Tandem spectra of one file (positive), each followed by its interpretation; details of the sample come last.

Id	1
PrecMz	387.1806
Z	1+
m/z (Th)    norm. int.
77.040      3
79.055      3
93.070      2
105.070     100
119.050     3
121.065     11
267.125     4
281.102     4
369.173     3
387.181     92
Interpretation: C22H27O6+; most likely C22H26O6 as [M+H]+. No structure assigned. (p = 0.91). Elutes at 27 s.
Peaks:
  105.070 = C8H9+
  121.065 = C8H9O+
  387.181 = C22H27O6+ precursor
Candidates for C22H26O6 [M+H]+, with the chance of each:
  Cc1ccc(C2OC3COC(c4ccc(C)cc4)OC3C(C(O)CO)O2)cc1: 0.51
  Cc1ccc(C2OCC(C3OC(c4ccc(C)cc4)OC3C(O)CO)O2)cc1: 0.05
  Cc1ccc(C2OCC(C(O)C(O)C3COC(c4ccc(C)cc4)O3)O2)cc1: 0.04
  none of these: 0.40

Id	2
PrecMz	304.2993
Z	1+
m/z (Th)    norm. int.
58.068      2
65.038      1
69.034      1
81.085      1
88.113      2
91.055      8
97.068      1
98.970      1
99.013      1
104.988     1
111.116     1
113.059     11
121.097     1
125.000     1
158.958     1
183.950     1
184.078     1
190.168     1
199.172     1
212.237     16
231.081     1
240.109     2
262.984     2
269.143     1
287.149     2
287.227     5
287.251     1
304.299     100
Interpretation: Benzododecinium, CCCCCCCCCCCC[N+](C)(C)Cc1ccccc1 or a close isomer (C21H38N, [M]+). Likely class: Benzene and substituted derivatives. (p = 0.93). Elutes at 66 s.
Peaks:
  65.038 = C5H5+
  88.113 = C5H14N+
  91.055 = C7H7+
  111.116 = C8H15+
  212.237 = C14H30N+ (loss of C7H8)
  304.299 = C21H38N+ precursor
Candidates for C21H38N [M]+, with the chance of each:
  Benzododecinium, CCCCCCCCCCCC[N+](C)(C)Cc1ccccc1: 0.93
  none of these: 0.07

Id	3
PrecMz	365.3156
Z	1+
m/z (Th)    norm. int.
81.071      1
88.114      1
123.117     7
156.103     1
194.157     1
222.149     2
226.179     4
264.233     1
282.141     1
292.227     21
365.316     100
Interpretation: C22H41N2O2+; most likely C22H40N2O2 as [M+H]+. No structure assigned. (p = 0.98). Elutes at 50 s.
Peaks:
  81.071 = C6H9+
  123.117 = C9H15+
  222.149 = C13H20NO2+
  226.179 = C13H24NO2+
  292.227 = C18H30NO2+ (loss of C4H11N)
  365.316 = C22H41N2O2+ precursor
Candidates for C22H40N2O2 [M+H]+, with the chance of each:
  CCC(C)(CC)C1C(=O)N(C2CC(C)(C)NC(C)(C)C2)C(=O)C1C(C)C: 0.06
  CCCCCCCCCC1CC(=O)N(C2CC(C)(C)NC(C)(C)C2)C1=O (in silico): 0.04
  none of these: 0.90

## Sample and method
Sample origin: Mus musculus
Study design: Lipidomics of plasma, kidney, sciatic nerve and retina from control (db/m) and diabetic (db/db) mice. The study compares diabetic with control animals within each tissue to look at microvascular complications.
Health: control
Material: retina
Genotype: db/m
Enos background: +/+
Title: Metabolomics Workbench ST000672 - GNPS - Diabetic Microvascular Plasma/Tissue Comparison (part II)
